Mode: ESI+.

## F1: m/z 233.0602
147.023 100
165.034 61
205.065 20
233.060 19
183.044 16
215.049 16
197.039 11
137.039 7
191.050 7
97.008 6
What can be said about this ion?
Precursor ion composition C16H9O2+; no structure assigned. tR 2.5 min.
Fragment ions: m/z 183.044 C12H7O2+ loss of C4H2 | m/z 205.065 C15H9O+ loss of CO | m/z 233.060 C16H9O2+ precursor

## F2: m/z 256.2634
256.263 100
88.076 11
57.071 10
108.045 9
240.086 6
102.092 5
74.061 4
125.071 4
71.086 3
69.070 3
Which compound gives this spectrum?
Tentative: Palmitamide (C16H33NO, [M+H]+), CCCCCCCCCCCCCCCC(N)=O, or a close isomer. Shorthand FA 16:0 amide. Chain isomers are possible. tR 3.8 min.
Fragment ions: m/z 57.071 C4H9+ | m/z 69.070 C5H9+ | m/z 71.086 C5H11+ | m/z 74.061 C3H8NO+ | m/z 88.076 C4H10NO+ | m/z 102.092 C5H12NO+ | m/z 256.263 C16H34NO+ precursor

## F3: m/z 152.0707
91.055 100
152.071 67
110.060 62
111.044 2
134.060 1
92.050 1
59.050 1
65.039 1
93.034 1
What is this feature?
The ion is C8H10NO2+. May be an in-source fragment. tR 4.8 min.
Fragment ions: m/z 91.055 C7H7+ loss of CH3NO2 | m/z 110.060 C6H8NO+ loss of C2H2O | m/z 152.071 C8H10NO2+ precursor

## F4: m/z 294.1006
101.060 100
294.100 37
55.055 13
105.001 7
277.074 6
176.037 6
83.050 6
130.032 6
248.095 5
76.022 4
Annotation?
The ion is C11H20NO6S+. tR 4.8 min.
Fragment ions: m/z 55.055 C4H7+ | m/z 76.022 C2H6NS+ | m/z 83.050 C5H7O+ | m/z 101.060 C5H9O2+ | m/z 105.001 C3H5O2S+ | m/z 130.032 C5H8NOS+ | m/z 176.037 C6H10NO3S+ | m/z 248.095 C10H18NO4S+ loss of CH2O2 | m/z 294.100 C11H20NO6S+ precursor

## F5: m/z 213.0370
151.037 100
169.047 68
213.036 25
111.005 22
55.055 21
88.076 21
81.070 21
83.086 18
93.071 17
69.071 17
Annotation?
Ion C7H10NaO6+, likely [M+Na]+ of C7H10O6; structure open. tR 1.8 min.
Fragment ions: m/z 55.055 C4H7+ | m/z 111.005 C3H4NaO3+ | m/z 151.037 C6H8NaO3+ loss of CH2O3 | m/z 169.047 C6H10NaO4+ loss of CO2 | m/z 213.036 C7H10NaO6+ precursor
Possible structures for C7H10O6 [M+Na]+ (probability): O=C(O)CC(=O)CC(O)CC(=O)O (in silico) 11% | CC(=O)C(C(=O)O)C(O)CC(=O)O (in silico) 3% | 5-hydroxy-6-methoxy-3,6-dioxohexanoic acid, COC(=O)C(O)CC(=O)CC(=O)O 3% | none of these 83%

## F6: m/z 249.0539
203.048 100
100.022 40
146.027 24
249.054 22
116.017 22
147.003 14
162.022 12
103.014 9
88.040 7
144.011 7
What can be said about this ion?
Ion C8H13N2O5S+, likely [M+H]+ of C8H12N2O5S; structure open. Likely class: Carboxylic acids and derivatives. tR 1.6 min.
Fragment ions: m/z 88.040 C3H6NO2+ | m/z 100.022 C4H6NS+ | m/z 103.014 C2H3N2O3+ | m/z 116.017 C4H6NOS+ | m/z 144.011 C5H6NO2S+ | m/z 146.027 C5H8NO2S+ | m/z 162.022 C5H8NO3S+ loss of C3H5NO2 | m/z 203.048 C7H11N2O3S+ loss of CH2O2 | m/z 249.054 C8H13N2O5S+ precursor
Possible structures for C8H12N2O5S [M+H]+ (probability): CC1(C(=O)O)NC(C(=O)NCC(=O)O)CS1 (in silico) 17% | O=C(O)CNC(=O)C1CSCC(C(=O)O)N1 (in silico) 3% | none of these 80%

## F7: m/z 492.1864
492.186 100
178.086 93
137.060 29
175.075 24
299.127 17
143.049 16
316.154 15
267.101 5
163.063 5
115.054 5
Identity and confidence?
Ion C24H30NO10+, likely [M+H]+ of C24H29NO10; structure open. tR 4.8 min.
Fragment ions: m/z 115.054 C9H7+ | m/z 137.060 C8H9O2+ | m/z 143.049 C10H7O+ | m/z 175.075 C11H11O2+ | m/z 178.086 C10H12NO2+ | m/z 492.186 C24H30NO10+ precursor

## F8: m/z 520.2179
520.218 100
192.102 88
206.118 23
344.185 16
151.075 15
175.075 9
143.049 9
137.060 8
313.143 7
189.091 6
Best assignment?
Ion C26H34NO10+, likely [M+H]+ of C26H33NO10; structure open. tR 4.8 min.
Fragment ions: m/z 137.060 C8H9O2+ | m/z 143.049 C10H7O+ | m/z 151.075 C9H11O2+ | m/z 175.075 C11H11O2+ | m/z 189.091 C12H13O2+ | m/z 192.102 C11H14NO2+ | m/z 206.118 C12H16NO2+ | m/z 344.185 C17H28O7+• | m/z 520.218 C26H34NO10+ precursor

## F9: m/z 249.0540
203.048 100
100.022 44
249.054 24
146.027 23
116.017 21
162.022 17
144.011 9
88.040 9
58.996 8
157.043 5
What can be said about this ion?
Ion C8H13N2O5S+, likely [M+H]+ of C8H12N2O5S; structure open. tR 2.9 min.
Fragment ions: m/z 58.996 C2H3S+ | m/z 88.040 C3H6NO2+ | m/z 100.022 C4H6NS+ | m/z 116.017 C4H6NOS+ | m/z 144.011 C5H6NO2S+ | m/z 146.027 C5H8NO2S+ | m/z 157.043 C6H9N2OS+ loss of C2H4O4 | m/z 162.022 C5H8NO3S+ loss of C3H5NO2 | m/z 203.048 C7H11N2O3S+ loss of CH2O2 | m/z 249.054 C8H13N2O5S+ precursor
Possible structures for C8H12N2O5S [M+H]+ (probability): CC1(C(=O)O)NC(C(=O)NCC(=O)O)CS1 (in silico) 17% | O=C(O)CNC(=O)C1CSCC(C(=O)O)N1 (in silico) 3% | none of these 80%

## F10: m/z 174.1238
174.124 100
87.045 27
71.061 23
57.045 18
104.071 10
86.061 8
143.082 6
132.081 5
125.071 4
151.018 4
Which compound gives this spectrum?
Ion C7H16N3O2+, likely [M+H]+ of C7H15N3O2; structure open. tR 2.2 min.
Fragment ions: m/z 57.045 C2H5N2+ | m/z 71.061 C3H7N2+ | m/z 86.061 C4H8NO+ loss of C3H8N2O | m/z 87.045 C4H7O2+ loss of C3H9N3 | m/z 104.071 C4H10NO2+ loss of C3H6N2 | m/z 125.071 C6H9N2O+ loss of CH7NO | m/z 143.082 C6H11N2O2+ loss of CH5N | m/z 174.124 C7H16N3O2+ precursor
Possible structures for C7H15N3O2 [M+H]+ (probability): CN=C(NC)NCCCC(=O)O (in silico) 23% | none of these 77%

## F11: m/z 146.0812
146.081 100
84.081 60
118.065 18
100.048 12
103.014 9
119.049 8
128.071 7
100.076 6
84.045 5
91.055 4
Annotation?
The ion is C6H12NO3+. tR 1.6 min.
Fragment ions: m/z 84.045 C4H6NO+ loss of C2H6O2 | m/z 84.081 C5H10N+ loss of CH2O3 | m/z 100.076 C5H10NO+ loss of CH2O2 | m/z 128.071 C6H10NO2+ loss of H2O | m/z 146.081 C6H12NO3+ precursor

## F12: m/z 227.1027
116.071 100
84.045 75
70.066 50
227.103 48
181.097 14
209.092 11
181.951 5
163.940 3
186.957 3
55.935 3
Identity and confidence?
[M+H]+ of PyroGlu-Pro (C10H14N2O4); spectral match. O=C1CCC(C(=O)N2CCCC2C(=O)O)N1. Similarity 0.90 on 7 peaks. tR 4.8 min.
Fragment ions: m/z 70.066 C4H8N+ pyrrolinium (proline/pyrrolidine immonium) | m/z 84.045 C4H6NO+ (piece *C1CCC(=O)N1) | m/z 116.071 C5H10NO2+ | m/z 181.097 C9H13N2O2+ loss of CH2O2 | m/z 209.092 C10H13N2O3+ loss of H2O | m/z 227.103 C10H15N2O4+ precursor

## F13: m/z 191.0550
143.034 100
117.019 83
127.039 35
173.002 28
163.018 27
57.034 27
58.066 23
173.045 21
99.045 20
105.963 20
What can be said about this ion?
The ion is C7H11O6+. tR 1.7 min.
Fragment ions: m/z 57.034 C3H5O+ | m/z 99.045 C5H7O2+ loss of C2H4O4 | m/z 117.019 C4H5O4+ loss of C3H6O2 | m/z 127.039 C6H7O3+ loss of CH2O2 + H2O | m/z 143.034 C6H7O4+ loss of CH4O2 | m/z 173.045 C7H9O5+ loss of H2O
Possible structures for C7H10O6 [M+H]+ (probability): COC1=C(O)C(=O)OC1C(O)CO 8% | 2-O-methylascorbic acid, COC1=C(O)C(C(O)CO)OC1=O 8% | none of these 84%

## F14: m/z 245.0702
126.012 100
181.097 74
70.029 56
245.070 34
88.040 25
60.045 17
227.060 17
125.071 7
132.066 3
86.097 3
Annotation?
Ion C8H13N4O3S+, likely [M+H]+ of C8H12N4O3S; structure open. tR 4.7 min.
Fragment ions: m/z 60.045 C2H6NO+ | m/z 70.029 C3H4NO+ | m/z 88.040 C3H6NO2+ | m/z 125.071 C6H9N2O+ | m/z 126.012 C4H4N3S+ | m/z 245.070 C8H13N4O3S+ precursor
Possible structures for C8H12N4O3S [M+H]+ (probability): CON=C(C(=O)NCCO)c1csc(N)n1 18% | none of these 82%

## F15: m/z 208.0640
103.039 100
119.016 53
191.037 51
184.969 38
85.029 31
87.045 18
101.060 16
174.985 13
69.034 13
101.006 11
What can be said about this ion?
The ion is C7H14NO4S+. Likely class: Carboxylic acids and derivatives. tR 1.8 min.
Fragment ions: m/z 69.034 C4H5O+ | m/z 85.029 C4H5O2+ | m/z 87.045 C4H7O2+ | m/z 101.006 C4H5OS+ | m/z 101.060 C5H9O2+ | m/z 103.039 C4H7O3+ | m/z 119.016 C4H7O2S+ loss of C3H7NO2 | m/z 191.037 C7H11O4S+ loss of NH3

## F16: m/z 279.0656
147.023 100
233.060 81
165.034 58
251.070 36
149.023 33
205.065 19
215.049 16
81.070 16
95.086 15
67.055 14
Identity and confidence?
Level 4: C17H11O4+. tR 2.5 min.
Fragment ions: m/z 149.023 C8H5O3+ | m/z 205.065 C15H9O+ loss of C2H2O3 | m/z 233.060 C16H9O2+ loss of CH2O2 | m/z 251.070 C16H11O3+ loss of CO

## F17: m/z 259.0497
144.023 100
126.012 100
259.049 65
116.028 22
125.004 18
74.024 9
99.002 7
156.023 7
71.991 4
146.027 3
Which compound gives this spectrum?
Ion C8H11N4O4S+, likely [M+H]+ of C8H10N4O4S; structure open. tR 3.4 min.
Fragment ions: m/z 74.024 C2H4NO2+ | m/z 99.002 C3H3N2S+ | m/z 116.028 C3H6N3S+ | m/z 125.004 C4H3N3S+• | m/z 126.012 C4H4N3S+ | m/z 144.023 C4H6N3OS+ | m/z 156.023 C5H6N3OS+ | m/z 259.049 C8H11N4O4S+ precursor
Possible structures for C8H10N4O4S [M+H]+ (probability): CON=C(C(=O)NCC(=O)O)c1csc(N)n1 (in silico) 20% | Nc1nc(C(C=O)=NOCC(N)C(=O)O)cs1 4% | none of these 76%

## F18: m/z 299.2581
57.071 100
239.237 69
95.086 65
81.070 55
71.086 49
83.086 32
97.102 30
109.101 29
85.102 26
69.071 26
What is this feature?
The ion is C18H35O3+. tR 3.2 min.
Fragment ions: m/z 57.071 C4H9+ | m/z 69.071 C5H9+ | m/z 71.086 C5H11+ | m/z 81.070 C6H9+ | m/z 83.086 C6H11+ | m/z 85.102 C6H13+ | m/z 95.086 C7H11+ | m/z 97.102 C7H13+ | m/z 109.101 C8H13+

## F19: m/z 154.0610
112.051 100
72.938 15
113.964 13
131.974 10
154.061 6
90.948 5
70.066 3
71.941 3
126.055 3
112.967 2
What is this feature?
Ion C6H8N3O2+, likely [M+H]+ of C6H7N3O2; structure open. tR 4.7 min.
Fragment ions: m/z 112.051 C4H6N3O+ loss of C2H2O | m/z 154.061 C6H8N3O2+ precursor
Possible structures for C6H7N3O2 [M+H]+ (probability): N-(2-oxo-1H-pyrimidin-6-yl)acetamide, CC(=O)Nc1ccnc(=O)[nH]1 50% | none of these 50%

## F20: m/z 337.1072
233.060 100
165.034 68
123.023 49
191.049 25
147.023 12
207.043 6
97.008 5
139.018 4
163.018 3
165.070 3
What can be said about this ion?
Formula only (level 4): ion C20H17O5+; adduct uncertain. tR 1.9 min.
Fragment ions: m/z 233.060 C16H9O2+

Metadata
Organism or sample type: Homo sapiens
Study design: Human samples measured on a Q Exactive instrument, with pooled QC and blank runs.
Method: Q Exactive
Study: data grenoble-08-06-2020-blabla
MassIVE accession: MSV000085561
